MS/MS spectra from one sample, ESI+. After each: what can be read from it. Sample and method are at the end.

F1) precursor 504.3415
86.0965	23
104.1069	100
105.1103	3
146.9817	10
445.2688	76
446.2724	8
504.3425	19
The ion is C24H52NNaO6P+. Likely class: Glycerophospholipids. Estimated probability 1.00. It comes off at 4.4 min.

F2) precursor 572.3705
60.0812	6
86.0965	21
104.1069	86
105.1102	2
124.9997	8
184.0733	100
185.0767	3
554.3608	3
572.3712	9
Fragments are those of a lysophosphatidylcholine. Mass fits LPC 22:4, C30H54NO7P, as [M+H]+. It comes off at 4.5 min.

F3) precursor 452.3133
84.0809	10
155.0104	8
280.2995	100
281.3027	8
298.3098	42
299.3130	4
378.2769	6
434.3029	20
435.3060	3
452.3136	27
[M+H]+ of LPE O-17:1, C22H46NO6P. Estimated probability 0.97. It comes off at 4.5 min.

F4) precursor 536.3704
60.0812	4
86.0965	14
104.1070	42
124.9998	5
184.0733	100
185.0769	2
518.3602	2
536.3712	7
Lipid: LPC 19:1 (C27H54NO7P, [M+H]+). It comes off at 4.6 min.

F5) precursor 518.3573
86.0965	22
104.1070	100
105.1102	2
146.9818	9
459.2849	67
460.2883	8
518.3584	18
The ion is C25H54NNaO6P+. Likely class: Glycerophospholipids. Estimated probability 0.99. It comes off at 4.6 min.

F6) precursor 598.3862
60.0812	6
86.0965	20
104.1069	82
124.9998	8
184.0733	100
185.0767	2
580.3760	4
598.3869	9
[M+H]+ of LPC 24:5, C32H56NO7P (rule-based lipid annotation). It comes off at 4.6 min.

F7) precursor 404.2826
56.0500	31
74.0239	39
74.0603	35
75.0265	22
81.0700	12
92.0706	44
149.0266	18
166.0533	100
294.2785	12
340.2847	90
Likely formula C21H41NO4S ([M+H]+, ion C21H42NO4S+). Likely class: Carboxylic acids and derivatives. Estimated probability 0.93. It comes off at 4.7 min.
Chance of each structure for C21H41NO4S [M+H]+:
  2-(hexadecanoylamino)-4-methylsulfinylbutanoic acid, CCCCCCCCCCCCCCCC(=O)NC(CCS(C)=O)C(=O)O (in silico) (0.15)
  other (0.85)

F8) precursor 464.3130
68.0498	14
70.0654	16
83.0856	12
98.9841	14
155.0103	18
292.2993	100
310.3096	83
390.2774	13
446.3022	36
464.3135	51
The ion is C23H47NO6P+. Likely class: Glycerophospholipids. Estimated probability 1.00. It comes off at 4.7 min.

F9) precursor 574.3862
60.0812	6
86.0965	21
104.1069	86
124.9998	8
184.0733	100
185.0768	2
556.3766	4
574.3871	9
LPC 22:3, C30H56NO7P, [M+H]+; lysophosphatidylcholine by its class-specific fragments. The chain is known only by its carbons and double bonds. It comes off at 4.7 min.

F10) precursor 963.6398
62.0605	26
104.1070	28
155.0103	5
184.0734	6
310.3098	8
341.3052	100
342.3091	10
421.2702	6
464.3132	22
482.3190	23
The ion is C46H97N2O14P2+. Likely class: Glycerophospholipids. Estimated probability 0.96. It comes off at 4.7 min.

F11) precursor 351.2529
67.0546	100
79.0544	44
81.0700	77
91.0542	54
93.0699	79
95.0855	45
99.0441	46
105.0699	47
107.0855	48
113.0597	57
Level 3: related to the [M+H]+ ion of Oxandrolone, CC12COC(=O)CC1CCC1C2CCC2(C)C1CCC2(C)O, with +C2H4O (+44.0262 Da). So [M+H]+ of C21H34O4. The formula is firmer than the structure. It comes off at 4.7 min.

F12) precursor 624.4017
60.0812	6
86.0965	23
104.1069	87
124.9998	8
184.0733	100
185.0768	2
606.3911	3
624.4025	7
The ion is C34H59NO7P+. Likely class: Glycerophospholipids. Estimated probability 0.98. It comes off at 4.7 min.

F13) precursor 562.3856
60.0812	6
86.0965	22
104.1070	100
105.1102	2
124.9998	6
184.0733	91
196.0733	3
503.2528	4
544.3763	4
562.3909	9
LPC 21:2, C29H56NO7P, [M+H]+; lysophosphatidylcholine by its class-specific fragments. Double-bond position and branching are not determined. It comes off at 4.7 min.

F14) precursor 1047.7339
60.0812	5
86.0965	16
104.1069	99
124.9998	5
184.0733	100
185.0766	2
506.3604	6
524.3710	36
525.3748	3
The ion is C52H109N2O14P2+. Likely class: Glycerophospholipids. Estimated probability 0.99. It comes off at 4.7 min.

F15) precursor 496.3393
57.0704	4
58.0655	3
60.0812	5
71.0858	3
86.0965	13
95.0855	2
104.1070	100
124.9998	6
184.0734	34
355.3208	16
The ion is C24H51NO7P+. Likely class: Glycerophospholipids. Estimated probability 1.00. It comes off at 4.8 min.

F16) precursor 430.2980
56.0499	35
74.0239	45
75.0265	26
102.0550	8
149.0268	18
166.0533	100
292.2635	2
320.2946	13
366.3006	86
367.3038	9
Likely formula C23H43NO4S ([M+H]+, ion C23H44NO4S+). Likely class: Carboxylic acids and derivatives. Estimated probability 0.99. It comes off at 4.8 min.

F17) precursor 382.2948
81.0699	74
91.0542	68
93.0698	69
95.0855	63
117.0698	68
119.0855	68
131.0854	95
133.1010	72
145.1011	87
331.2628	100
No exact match. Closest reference: Prostaglandin E2 Ethanolamide, CCCCCC(O)C=CC1C(O)CC(=O)C1CC=CCCCC(=O)NCCO ([M+H-H2O]+ 378.2639), shifted by +4.0313 (+H4). That gives C22H40NO4+. The scaffold is a hypothesis. It comes off at 4.8 min.

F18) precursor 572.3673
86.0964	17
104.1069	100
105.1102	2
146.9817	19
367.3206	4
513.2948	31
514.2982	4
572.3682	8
Likely formula C28H56NO7P ([M+Na]+, ion C28H56NNaO7P+). Likely class: Glycerophospholipids. Estimated probability 0.99. It comes off at 4.8 min.

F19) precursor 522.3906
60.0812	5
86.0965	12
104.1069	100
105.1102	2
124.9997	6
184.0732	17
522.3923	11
[M+H]+ of LPC O-19:1, C27H56NO6P. Estimated probability 0.95. It comes off at 4.8 min.

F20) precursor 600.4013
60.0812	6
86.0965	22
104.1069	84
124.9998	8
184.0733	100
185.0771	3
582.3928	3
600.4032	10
[M+H]+ of LPC 24:4, C32H58NO7P (rule-based lipid annotation). It comes off at 4.8 min.

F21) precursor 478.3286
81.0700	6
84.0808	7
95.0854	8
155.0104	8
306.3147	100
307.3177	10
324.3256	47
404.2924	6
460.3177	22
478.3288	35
[M+H]+ of LPE O-19:2, C24H48NO6P. Estimated probability 0.91. It comes off at 4.9 min.

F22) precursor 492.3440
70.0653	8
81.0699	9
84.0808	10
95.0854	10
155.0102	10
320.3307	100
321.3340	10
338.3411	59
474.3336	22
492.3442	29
The ion is C25H51NO6P+. Likely class: Glycerophospholipids. Estimated probability 1.00. It comes off at 4.9 min.

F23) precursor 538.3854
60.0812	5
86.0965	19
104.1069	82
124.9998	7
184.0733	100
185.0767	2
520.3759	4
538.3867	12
lysophosphatidylcholine; LPC 19:0; C27H56NO7P; [M+H]+. It comes off at 4.9 min.

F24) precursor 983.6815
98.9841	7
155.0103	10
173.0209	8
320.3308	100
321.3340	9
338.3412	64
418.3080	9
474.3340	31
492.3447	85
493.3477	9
The ion is C50H101N2O12P2+. Likely class: Glycerophospholipids. Another ion of the same compound would help confirm this. Estimated probability 0.96. It comes off at 4.9 min.

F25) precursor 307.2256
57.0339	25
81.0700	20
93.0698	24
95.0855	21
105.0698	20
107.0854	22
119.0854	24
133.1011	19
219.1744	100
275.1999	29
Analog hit: 14-(hydroxymethyl)-5,9-dimethyltetracyclo[11.2.1.0,.0,]hexadecan-5-ol | CC1(O)CCCC2(C)C1CCC13CC(CO)C(CCC12)C3 | [M+H]+ | delta +13.9793 | +O -H2. So [M+H]+ of C19H30O3. The scaffold is a hypothesis. It comes off at 4.9 min.

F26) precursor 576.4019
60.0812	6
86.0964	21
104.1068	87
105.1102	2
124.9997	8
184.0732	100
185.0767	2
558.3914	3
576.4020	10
Lipid: LPC 22:2 (C30H58NO7P, [M+H]+). It comes off at 5.0 min.

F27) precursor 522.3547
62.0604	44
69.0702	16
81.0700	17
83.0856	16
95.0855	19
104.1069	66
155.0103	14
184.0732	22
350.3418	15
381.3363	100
The ion is C26H53NO7P+. Likely class: Glycerophospholipids. Estimated probability 1.00. It comes off at 5.0 min.

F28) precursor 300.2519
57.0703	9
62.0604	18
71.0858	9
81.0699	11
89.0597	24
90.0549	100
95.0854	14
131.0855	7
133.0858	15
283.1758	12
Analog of Ala-C16:0 (CCCCCCCCCCCCCCCC(=O)NC(C)C(=O)O); mass difference -28.0313, -C2H4. Ion C17H34NO3+, neutral C17H33NO3. Reads as C2H4 fewer (chain two carbons shorter). The scaffold is a hypothesis. It comes off at 5.0 min.

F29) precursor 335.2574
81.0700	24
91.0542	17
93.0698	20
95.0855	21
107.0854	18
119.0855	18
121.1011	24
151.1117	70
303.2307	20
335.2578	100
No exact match. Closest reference: FA 18:3;O ([M+H-H2O]+ 277.2162), shifted by +58.0419 (+C3H6O). That gives C21H35O3+. The scaffold is a hypothesis. It comes off at 5.0 min.

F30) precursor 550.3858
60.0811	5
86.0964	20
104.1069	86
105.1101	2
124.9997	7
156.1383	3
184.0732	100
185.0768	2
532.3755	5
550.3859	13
Lipid: LPC 20:1 (C28H56NO7P, [M+H]+). It comes off at 5.0 min.

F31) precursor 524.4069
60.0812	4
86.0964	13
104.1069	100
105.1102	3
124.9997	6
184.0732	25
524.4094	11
The ion is C27H59NO6P+. Likely class: Glycerophospholipids. Estimated probability 1.00. It comes off at 5.0 min.

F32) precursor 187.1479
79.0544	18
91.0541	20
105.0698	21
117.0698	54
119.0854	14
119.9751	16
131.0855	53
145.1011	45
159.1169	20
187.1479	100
The ion is C14H19+. Estimated probability 0.99. It comes off at 5.0 min.

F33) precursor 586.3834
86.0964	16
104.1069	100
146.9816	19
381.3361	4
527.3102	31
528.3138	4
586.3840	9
Likely formula C29H58NO7P ([M+Na]+, ion C29H58NNaO7P+). Likely class: Glycerophospholipids. Estimated probability 0.98. It comes off at 5.1 min.

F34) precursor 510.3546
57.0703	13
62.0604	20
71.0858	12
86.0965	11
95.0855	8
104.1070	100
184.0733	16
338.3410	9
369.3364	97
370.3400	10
The ion is C25H53NO7P+. Likely class: Glycerophospholipids. Estimated probability 1.00. It comes off at 5.1 min.

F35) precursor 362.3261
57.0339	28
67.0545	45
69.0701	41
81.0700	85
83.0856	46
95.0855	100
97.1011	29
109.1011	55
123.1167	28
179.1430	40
Likely formula C20H40O4 ([M+NH4]+, ion C20H44NO4+). Estimated probability 0.97. It comes off at 5.1 min.

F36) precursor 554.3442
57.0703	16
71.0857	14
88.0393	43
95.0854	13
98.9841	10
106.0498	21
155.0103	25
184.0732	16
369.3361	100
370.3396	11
[M+H]+ of LPS 20:0, C26H52NO9P. Estimated probability 0.94. It comes off at 5.1 min.

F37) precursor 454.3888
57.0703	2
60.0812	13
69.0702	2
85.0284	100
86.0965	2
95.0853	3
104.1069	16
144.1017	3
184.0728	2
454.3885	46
acylcarnitine; CAR 20:1; C27H51NO4; [M+H]+. The chain is known only by its carbons and double bonds. It comes off at 5.1 min.

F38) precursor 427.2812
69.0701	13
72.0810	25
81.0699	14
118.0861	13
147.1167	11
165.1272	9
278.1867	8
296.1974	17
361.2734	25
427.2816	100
The ion is C25H40NaO4+. Another ion of the same compound would help confirm this. Estimated probability 0.94. It comes off at 5.2 min.

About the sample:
Source given for the study: environmental samples
Acquired on: Q Exactive
Preparation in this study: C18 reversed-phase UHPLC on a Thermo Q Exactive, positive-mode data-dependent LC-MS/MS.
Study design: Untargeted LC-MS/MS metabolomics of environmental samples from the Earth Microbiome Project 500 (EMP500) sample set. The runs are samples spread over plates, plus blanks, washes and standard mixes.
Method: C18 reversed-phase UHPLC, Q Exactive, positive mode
Dataset: EMP 500 Metabolomics
Accession: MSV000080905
